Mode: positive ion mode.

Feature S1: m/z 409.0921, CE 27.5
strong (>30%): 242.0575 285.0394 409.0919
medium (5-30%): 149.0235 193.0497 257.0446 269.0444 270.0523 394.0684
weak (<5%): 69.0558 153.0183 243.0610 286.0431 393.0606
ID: Likely formula C22H16O8 ([M+H]+, ion C22H17O8+).
Fragment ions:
  149.0235 C8H5O3+
  153.0183 C7H5O4+
  193.0497 C10H9O4+
  242.0575 C14H10O4+•
  257.0446 C14H9O5+ (C8H8O3 lost)
  269.0444 C15H9O5+ (C7H8O3 lost)
  270.0523 C15H10O5+•
  285.0394 C15H9O6+ (C7H8O2 lost)
  393.0606 C21H13O8+ (CH4 lost)
  394.0684 C21H14O8+•
  409.0919 C22H17O8+ (precursor)

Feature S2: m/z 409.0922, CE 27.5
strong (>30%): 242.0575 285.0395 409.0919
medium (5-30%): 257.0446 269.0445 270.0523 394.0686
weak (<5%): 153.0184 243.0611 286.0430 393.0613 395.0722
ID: Likely formula C22H16O8 ([M+H]+, ion C22H17O8+). Class: Flavonoids.
Fragment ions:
  153.0184 C7H5O4+
  242.0575 C14H10O4+•
  257.0446 C14H9O5+ (C8H8O3 lost)
  269.0445 C15H9O5+ (C7H8O3 lost)
  270.0523 C15H10O5+•
  285.0395 C15H9O6+ (C7H8O2 lost)
  394.0686 C21H14O8+•
  409.0919 C22H17O8+ (precursor)

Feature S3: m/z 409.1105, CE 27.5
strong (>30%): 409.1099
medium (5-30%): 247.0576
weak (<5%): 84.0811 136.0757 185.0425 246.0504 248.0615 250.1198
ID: Likely formula C17H22O10 ([M+Na]+, ion C17H22NaO10+).
Chance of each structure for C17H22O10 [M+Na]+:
  48% Sinapic acid O-glucoside, COc1cc(C=CC(=O)O)cc(OC)c1OC1OC(CO)C(O)C(O)C1O
  3% Sinapoylhexoside, COc1cc(C=CC(=O)OC2OC(CO)C(O)C(O)C2O)cc(OC)c1O
  49% none of these
Fragment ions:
  185.0425 C6H10NaO5+
  246.0504 C11H11NaO5+•
  247.0576 C11H12NaO5+ (C6H10O5 lost)
  409.1099 C17H22NaO10+ (precursor)

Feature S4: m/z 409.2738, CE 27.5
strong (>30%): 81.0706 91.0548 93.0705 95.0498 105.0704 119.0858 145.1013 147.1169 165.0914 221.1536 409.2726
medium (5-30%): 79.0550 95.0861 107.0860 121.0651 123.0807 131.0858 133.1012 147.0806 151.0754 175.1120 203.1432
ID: Composition C27H37O3+; not identified further. Class: Prenol lipids.
Fragment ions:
  79.0550 C6H7+
  81.0706 C6H9+
  91.0548 C7H7+
  93.0705 C7H9+
  95.0498 C6H7O+
  95.0861 C7H11+
  105.0704 C8H9+
  107.0860 C8H11+
  119.0858 C9H11+
  121.0651 C8H9O+
  123.0807 C8H11O+
  131.0858 C10H11+
  133.1012 C10H13+
  145.1013 C11H13+
  147.0806 C10H11O+
  147.1169 C11H15+
  151.0754 C9H11O2+
  165.0914 C10H13O2+
  175.1120 C12H15O+
  203.1432 C14H19O+
  221.1536 C14H21O2+ (C13H16O lost)
  409.2726 C27H37O3+ (precursor)

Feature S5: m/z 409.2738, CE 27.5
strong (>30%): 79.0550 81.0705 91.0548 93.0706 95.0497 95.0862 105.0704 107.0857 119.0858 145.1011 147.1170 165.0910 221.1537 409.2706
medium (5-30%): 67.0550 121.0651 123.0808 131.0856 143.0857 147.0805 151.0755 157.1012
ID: Composition C27H37O3+; not identified further.
Fragment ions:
  67.0550 C5H7+
  79.0550 C6H7+
  81.0705 C6H9+
  91.0548 C7H7+
  93.0706 C7H9+
  95.0497 C6H7O+
  95.0862 C7H11+
  105.0704 C8H9+
  107.0857 C8H11+
  119.0858 C9H11+
  121.0651 C8H9O+
  123.0808 C8H11O+
  131.0856 C10H11+
  143.0857 C11H11+
  145.1011 C11H13+
  147.0805 C10H11O+
  147.1170 C11H15+
  151.0755 C9H11O2+
  157.1012 C12H13+
  165.0910 C10H13O2+
  221.1537 C14H21O2+ (C13H16O lost)
  409.2706 C27H37O3+ (precursor)

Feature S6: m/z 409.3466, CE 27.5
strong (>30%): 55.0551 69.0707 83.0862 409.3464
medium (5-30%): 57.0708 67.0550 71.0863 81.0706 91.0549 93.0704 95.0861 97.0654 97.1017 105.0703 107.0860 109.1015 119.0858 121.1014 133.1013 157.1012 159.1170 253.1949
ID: Composition C29H45O+; not identified further. Class: Steroids and steroid derivatives.
Chance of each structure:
  9% CCC(C=CC(C)C1CCC2C3CC(=O)C4=CC=CCC4(C)C3CCC12C)C(C)C as [M+H]+
  6% CCC(C=CC(C)C1CCC2C3C(=O)C=C4C=CCCC4(C)C3CCC12C)C(C)C as [M+H]+
  4% CCC(C=CC(C)C1CCC2C3C=CC4(OO)CC(O)CCC4(C)C3CCC12C)C(C)C as [M+H-2H2O]+
  81% none of these
Fragment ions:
  55.0551 C4H7+
  57.0708 C4H9+
  67.0550 C5H7+
  69.0707 C5H9+
  71.0863 C5H11+
  81.0706 C6H9+
  83.0862 C6H11+
  91.0549 C7H7+
  93.0704 C7H9+
  95.0861 C7H11+
  97.0654 C6H9O+
  97.1017 C7H13+
  105.0703 C8H9+
  107.0860 C8H11+
  109.1015 C8H13+
  119.0858 C9H11+
  121.1014 C9H13+
  133.1013 C10H13+
  157.1012 C12H13+
  159.1170 C12H15+
  253.1949 C19H25+ (C10H20O lost)
  409.3464 C29H45O+ (precursor)

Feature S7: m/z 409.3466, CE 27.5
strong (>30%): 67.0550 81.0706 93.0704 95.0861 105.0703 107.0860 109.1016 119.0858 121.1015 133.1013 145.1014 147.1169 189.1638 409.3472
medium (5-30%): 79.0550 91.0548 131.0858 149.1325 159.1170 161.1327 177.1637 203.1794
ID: Composition C29H45O+; not identified further.
Fragment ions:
  67.0550 C5H7+
  79.0550 C6H7+
  81.0706 C6H9+
  91.0548 C7H7+
  93.0704 C7H9+
  95.0861 C7H11+
  105.0703 C8H9+
  107.0860 C8H11+
  109.1016 C8H13+
  119.0858 C9H11+
  121.1015 C9H13+
  131.0858 C10H11+
  133.1013 C10H13+
  145.1014 C11H13+
  147.1169 C11H15+
  149.1325 C11H17+
  159.1170 C12H15+
  161.1327 C12H17+
  177.1637 C13H21+
  189.1638 C14H21+
  203.1794 C15H23+
  409.3472 C29H45O+ (precursor)

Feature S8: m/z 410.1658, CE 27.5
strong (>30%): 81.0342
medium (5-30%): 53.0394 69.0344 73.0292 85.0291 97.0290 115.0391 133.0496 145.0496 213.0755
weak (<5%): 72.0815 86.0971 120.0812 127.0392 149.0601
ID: Likely formula C16H24O11 ([M+NH4]+, ion C16H28NO11+). Class: Organooxygen compounds.
Fragment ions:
  53.0394 C4H5+
  69.0344 C4H5O+
  73.0292 C3H5O2+
  81.0342 C5H5O+
  85.0291 C4H5O2+
  97.0290 C5H5O2+
  115.0391 C5H7O3+
  133.0496 C5H9O4+
  145.0496 C6H9O4+
  213.0755 C10H13O5+ (C6H15NO6 lost)

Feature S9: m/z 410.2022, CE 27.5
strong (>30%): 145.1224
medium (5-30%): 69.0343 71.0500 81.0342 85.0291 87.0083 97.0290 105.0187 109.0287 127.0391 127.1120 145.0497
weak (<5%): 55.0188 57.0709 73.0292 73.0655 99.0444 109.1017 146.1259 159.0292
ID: Likely formula C17H28O10 ([M+NH4]+, ion C17H32NO10+). Class: Saccharolipids.
Chance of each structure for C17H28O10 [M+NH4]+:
  21% CCCCCC(=O)CCOC1OC(COC(=O)CC(=O)O)C(O)C(O)C1O (in silico)
  79% none of these
Fragment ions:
  69.0343 C4H5O+
  71.0500 C4H7O+
  81.0342 C5H5O+
  85.0291 C4H5O2+
  87.0083 C3H3O3+
  97.0290 C5H5O2+
  105.0187 C3H5O4+
  109.0287 C6H5O2+
  109.1017 C8H13+
  127.0391 C6H7O3+
  127.1120 C8H15O+
  145.0497 C6H9O4+
  145.1224 C8H17O2+

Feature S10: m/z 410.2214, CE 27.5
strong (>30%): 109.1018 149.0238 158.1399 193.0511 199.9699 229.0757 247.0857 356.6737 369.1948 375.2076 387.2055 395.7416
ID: No confident match or formula.

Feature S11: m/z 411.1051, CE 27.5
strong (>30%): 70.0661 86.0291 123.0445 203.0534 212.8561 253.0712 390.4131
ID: Unassigned.

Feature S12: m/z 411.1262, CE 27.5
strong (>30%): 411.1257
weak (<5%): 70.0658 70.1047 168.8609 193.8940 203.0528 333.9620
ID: Unknown.

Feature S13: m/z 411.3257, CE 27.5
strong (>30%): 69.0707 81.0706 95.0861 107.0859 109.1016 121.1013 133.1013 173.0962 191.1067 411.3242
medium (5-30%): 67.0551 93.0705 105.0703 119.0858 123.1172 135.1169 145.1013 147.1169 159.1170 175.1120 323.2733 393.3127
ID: Unassigned.

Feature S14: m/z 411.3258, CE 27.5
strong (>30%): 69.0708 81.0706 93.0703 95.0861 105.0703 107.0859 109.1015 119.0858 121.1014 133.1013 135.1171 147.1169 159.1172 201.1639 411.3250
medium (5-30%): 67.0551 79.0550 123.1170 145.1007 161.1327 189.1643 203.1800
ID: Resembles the [M+H-H2O]+ spectrum of Trametenolic acid (CC(C)=CCCC(C(=O)O)C1CCC2(C)C3=C(CCC12C)C1(C)CCC(O)C(C)(C)C1CC3, m/z 439.3571); the precursor differs by -C2H4. 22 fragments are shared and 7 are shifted. That gives C28H43O2+. The formula is firmer than the structure.
Fragment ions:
  67.0551 C5H7+
  69.0708 C5H9+
  79.0550 C6H7+
  81.0706 C6H9+
  93.0703 C7H9+
  95.0861 C7H11+
  105.0703 C8H9+
  107.0859 C8H11+
  109.1015 C8H13+
  119.0858 C9H11+
  121.1014 C9H13+
  123.1170 C9H15+
  133.1013 C10H13+
  135.1171 C10H15+
  145.1007 C11H13+
  147.1169 C11H15+
  159.1172 C12H15+
  161.1327 C12H17+
  189.1643 C14H21+
  201.1639 C15H21+
  203.1800 C15H23+
  411.3250 C28H43O2+ (precursor)

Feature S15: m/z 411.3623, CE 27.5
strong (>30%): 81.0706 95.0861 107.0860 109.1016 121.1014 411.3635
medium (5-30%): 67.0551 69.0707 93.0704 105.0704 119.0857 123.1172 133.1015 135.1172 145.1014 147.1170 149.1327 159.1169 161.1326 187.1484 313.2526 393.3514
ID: Composition C29H47O+; not identified further.
Fragment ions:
  67.0551 C5H7+
  69.0707 C5H9+
  81.0706 C6H9+
  93.0704 C7H9+
  95.0861 C7H11+
  105.0704 C8H9+
  107.0860 C8H11+
  109.1016 C8H13+
  119.0857 C9H11+
  121.1014 C9H13+
  123.1172 C9H15+
  133.1015 C10H13+
  135.1172 C10H15+
  145.1014 C11H13+
  147.1170 C11H15+
  149.1327 C11H17+
  159.1169 C12H15+
  161.1326 C12H17+
  187.1484 C14H19+
  313.2526 C22H33O+ (C7H14 lost)
  393.3514 C29H45+ (H2O lost)
  411.3635 C29H47O+ (precursor)

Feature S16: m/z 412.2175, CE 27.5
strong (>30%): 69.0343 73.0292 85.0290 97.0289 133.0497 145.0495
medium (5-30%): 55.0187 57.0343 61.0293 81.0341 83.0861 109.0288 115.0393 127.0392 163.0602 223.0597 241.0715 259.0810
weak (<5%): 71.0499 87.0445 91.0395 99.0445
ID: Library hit: 3-Hexenylvicianoside; C17H30O10; [M+NH4]+; CCC=CCCOC1OC(COC2OCC(O)C(O)C2O)C(O)C(O)C1O. Stereochemistry is not determined. Compound class: Lipids and lipid-like molecules / Fatty Acyls.
Fragment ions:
  55.0187 C3H3O+
  57.0343 C3H5O+
  61.0293 C2H5O2+
  69.0343 C4H5O+
  71.0499 C4H7O+
  73.0292 C3H5O2+
  81.0341 C5H5O+
  83.0861 C6H11+
  85.0290 C4H5O2+
  87.0445 C4H7O2+
  91.0395 C3H7O3+
  97.0289 C5H5O2+
  99.0445 C5H7O2+
  109.0288 C6H5O2+
  115.0393 C5H7O3+
  127.0392 C6H7O3+
  133.0497 C5H9O4+
  145.0495 C6H9O4+
  163.0602 C6H11O5+
  223.0597 C11H11O5+ (C6H23NO5 lost)

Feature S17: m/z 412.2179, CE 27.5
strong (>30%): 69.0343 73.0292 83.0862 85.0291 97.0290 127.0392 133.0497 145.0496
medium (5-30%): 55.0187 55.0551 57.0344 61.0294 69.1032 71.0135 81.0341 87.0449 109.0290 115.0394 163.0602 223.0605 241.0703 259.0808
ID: [M+NH4]+ of C17H30O10: 3-Hexenylvicianoside, CCC=CCCOC1OC(COC2OCC(O)C(O)C2O)C(O)C(O)C1O, or an isomer much like it. Class: Fatty Acyls.
Chance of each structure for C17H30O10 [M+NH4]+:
  20% 3-Hexenylvicianoside, CCC=CCCOC1OC(COC2OCC(O)C(O)C2O)C(O)C(O)C1O
  80% none of these
Fragment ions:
  55.0187 C3H3O+
  55.0551 C4H7+
  57.0344 C3H5O+
  61.0294 C2H5O2+
  69.0343 C4H5O+
  71.0135 C3H3O2+
  73.0292 C3H5O2+
  81.0341 C5H5O+
  83.0862 C6H11+
  85.0291 C4H5O2+
  87.0449 C4H7O2+
  97.0290 C5H5O2+
  109.0290 C6H5O2+
  115.0394 C5H7O3+
  127.0392 C6H7O3+
  133.0497 C5H9O4+
  145.0496 C6H9O4+
  163.0602 C6H11O5+
  223.0605 C11H11O5+ (C6H23NO5 lost)

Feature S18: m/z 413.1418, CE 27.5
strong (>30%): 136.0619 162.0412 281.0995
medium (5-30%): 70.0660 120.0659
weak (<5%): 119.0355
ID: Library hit: N6-Threonylcarbamoyladenosine; C15H20N6O8; [M+H]+; CC(O)C(NC(=O)Nc1ncnc2c1ncn2C1OC(CO)C(O)C1O)C(=O)O. No standard was run, so an isomer is possible. Belongs to Nucleosides, nucleotides, and analogues > Purine nucleosides.
Fragment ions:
  119.0355 C5H3N4+
  120.0659 C4H10NO3+
  136.0619 C5H6N5+ protonated adenine
  162.0412 C6H4N5O+
  281.0995 C10H13N6O4+ (C5H8O4 lost)

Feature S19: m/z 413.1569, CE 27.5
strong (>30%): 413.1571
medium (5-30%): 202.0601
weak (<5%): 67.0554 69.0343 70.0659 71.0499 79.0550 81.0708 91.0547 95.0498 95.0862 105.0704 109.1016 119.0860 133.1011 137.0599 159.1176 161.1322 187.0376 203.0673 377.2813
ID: Likely formula C21H26O7 ([M+Na]+, ion C21H26NaO7+).
Fragment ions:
  67.0554 C5H7+
  69.0343 C4H5O+
  71.0499 C4H7O+
  79.0550 C6H7+
  81.0708 C6H9+
  95.0498 C6H7O+
  95.0862 C7H11+
  105.0704 C8H9+
  119.0860 C9H11+
  133.1011 C10H13+
  137.0599 C8H9O2+
  159.1176 C12H15+
  161.1322 C12H17+
  187.0376 C9H8NaO3+
  202.0601 C10H11NaO3+•
  413.1571 C21H26NaO7+ (precursor)

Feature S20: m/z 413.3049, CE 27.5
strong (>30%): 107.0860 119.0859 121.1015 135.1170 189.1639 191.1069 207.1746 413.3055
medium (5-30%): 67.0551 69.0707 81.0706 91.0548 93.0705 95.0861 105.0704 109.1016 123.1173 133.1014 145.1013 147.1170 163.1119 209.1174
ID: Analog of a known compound (COC(=O)C1(C)CCC2(C)CCC3(C)C(=C2C1)CC(=O)C1C2(C)CCC(=O)C(C)(C)C2CCC13C); mass difference -70.0419, -C4H6O. 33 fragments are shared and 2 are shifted. So [M+H]+ of C27H40O3. The scaffold is a hypothesis.
Fragment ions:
  67.0551 C5H7+
  69.0707 C5H9+
  81.0706 C6H9+
  91.0548 C7H7+
  93.0705 C7H9+
  95.0861 C7H11+
  105.0704 C8H9+
  107.0860 C8H11+
  109.1016 C8H13+
  119.0859 C9H11+
  121.1015 C9H13+
  123.1173 C9H15+
  133.1014 C10H13+
  135.1170 C10H15+
  145.1013 C11H13+
  147.1170 C11H15+
  163.1119 C11H15O+
  189.1639 C14H21+
  413.3055 C27H41O3+ (precursor)

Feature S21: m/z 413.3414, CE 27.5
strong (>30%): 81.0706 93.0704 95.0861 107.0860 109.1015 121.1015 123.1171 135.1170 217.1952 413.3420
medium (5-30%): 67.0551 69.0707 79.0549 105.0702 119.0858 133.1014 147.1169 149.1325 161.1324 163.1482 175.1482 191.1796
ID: Ion formula probably C28H45O2+.
Fragment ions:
  67.0551 C5H7+
  69.0707 C5H9+
  79.0549 C6H7+
  81.0706 C6H9+
  93.0704 C7H9+
  95.0861 C7H11+
  105.0702 C8H9+
  107.0860 C8H11+
  109.1015 C8H13+
  119.0858 C9H11+
  121.1015 C9H13+
  123.1171 C9H15+
  133.1014 C10H13+
  135.1170 C10H15+
  147.1169 C11H15+
  149.1325 C11H17+
  161.1324 C12H17+
  163.1482 C12H19+
  175.1482 C13H19+
  191.1796 C14H23+
  217.1952 C16H25+ (C12H20O2 lost)
  413.3420 C28H45O2+ (precursor)

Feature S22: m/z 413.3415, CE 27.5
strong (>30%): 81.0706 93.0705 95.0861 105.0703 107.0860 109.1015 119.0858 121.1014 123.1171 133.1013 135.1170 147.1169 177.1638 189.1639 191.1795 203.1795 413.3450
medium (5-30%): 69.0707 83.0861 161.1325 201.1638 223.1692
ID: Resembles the [M+H-H2O]+ spectrum of Ursolic acid (CC1CCC2(C(=O)O)CCC3(C)C(=CCC4C5(C)CCC(O)C(C)(C)C5CCC43C)C2C1C, m/z 439.3571); the precursor differs by -C2H2. 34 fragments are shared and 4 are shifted. Ion formula C28H45O2+.
Fragment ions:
  69.0707 C5H9+
  81.0706 C6H9+
  83.0861 C6H11+
  93.0705 C7H9+
  95.0861 C7H11+
  105.0703 C8H9+
  107.0860 C8H11+
  109.1015 C8H13+
  119.0858 C9H11+
  121.1014 C9H13+
  123.1171 C9H15+
  133.1013 C10H13+
  135.1170 C10H15+
  147.1169 C11H15+
  161.1325 C12H17+
  177.1638 C13H21+
  189.1639 C14H21+
  191.1795 C14H23+
  201.1638 C15H21+
  203.1795 C15H23+
  223.1692 C14H23O2+ (C14H22 lost)
  413.3450 C28H45O2+ (precursor)

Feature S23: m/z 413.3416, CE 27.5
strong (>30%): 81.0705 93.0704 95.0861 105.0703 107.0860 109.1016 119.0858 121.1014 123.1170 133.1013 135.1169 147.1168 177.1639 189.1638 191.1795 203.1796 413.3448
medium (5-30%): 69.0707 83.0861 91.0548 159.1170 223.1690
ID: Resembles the [M+H-H2O]+ spectrum of Ursolic acid (CC1CCC2(C(=O)O)CCC3(C)C(=CCC4C5(C)CCC(O)C(C)(C)C5CCC43C)C2C1C, m/z 439.3571); the precursor differs by -C2H2. 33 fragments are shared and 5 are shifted. Ion formula C28H45O2+.
Fragment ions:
  69.0707 C5H9+
  81.0705 C6H9+
  83.0861 C6H11+
  91.0548 C7H7+
  93.0704 C7H9+
  95.0861 C7H11+
  105.0703 C8H9+
  107.0860 C8H11+
  109.1016 C8H13+
  119.0858 C9H11+
  121.1014 C9H13+
  123.1170 C9H15+
  133.1013 C10H13+
  135.1169 C10H15+
  147.1168 C11H15+
  159.1170 C12H15+
  177.1639 C13H21+
  189.1638 C14H21+
  191.1795 C14H23+
  203.1796 C15H23+
  223.1690 C14H23O2+ (C14H22 lost)
  413.3448 C28H45O2+ (precursor)

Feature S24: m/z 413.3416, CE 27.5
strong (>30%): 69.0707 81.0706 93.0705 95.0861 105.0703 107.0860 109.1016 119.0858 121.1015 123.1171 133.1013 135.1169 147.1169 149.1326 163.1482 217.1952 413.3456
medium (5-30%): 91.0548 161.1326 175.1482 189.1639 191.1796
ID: Not annotated.

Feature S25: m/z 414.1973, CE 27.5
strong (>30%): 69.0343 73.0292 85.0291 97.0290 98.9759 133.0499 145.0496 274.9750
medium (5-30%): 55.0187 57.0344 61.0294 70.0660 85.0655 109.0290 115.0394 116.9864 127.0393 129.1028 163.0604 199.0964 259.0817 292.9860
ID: Likely formula C16H28O11 ([M+NH4]+, ion C16H32NO11+).
Chance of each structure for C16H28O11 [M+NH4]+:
  13% CC(C)CC(=O)OC1OC(COC2OCC(O)C(O)C2O)C(O)C(O)C1O (in silico)
  6% CCC(C)C(=O)OC1OC(COC2OCC(O)C(O)C2O)C(O)C(O)C1O
  81% none of these
Fragment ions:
  55.0187 C3H3O+
  57.0344 C3H5O+
  61.0294 C2H5O2+
  69.0343 C4H5O+
  73.0292 C3H5O2+
  85.0291 C4H5O2+
  85.0655 C5H9O+
  97.0290 C5H5O2+
  109.0290 C6H5O2+
  115.0394 C5H7O3+
  127.0393 C6H7O3+
  133.0499 C5H9O4+
  145.0496 C6H9O4+
  163.0604 C6H11O5+
  199.0964 C10H15O4+

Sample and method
Source given for the study: Platycodon grandiflorus
Mass spectrometer: Q Exactive
Dataset: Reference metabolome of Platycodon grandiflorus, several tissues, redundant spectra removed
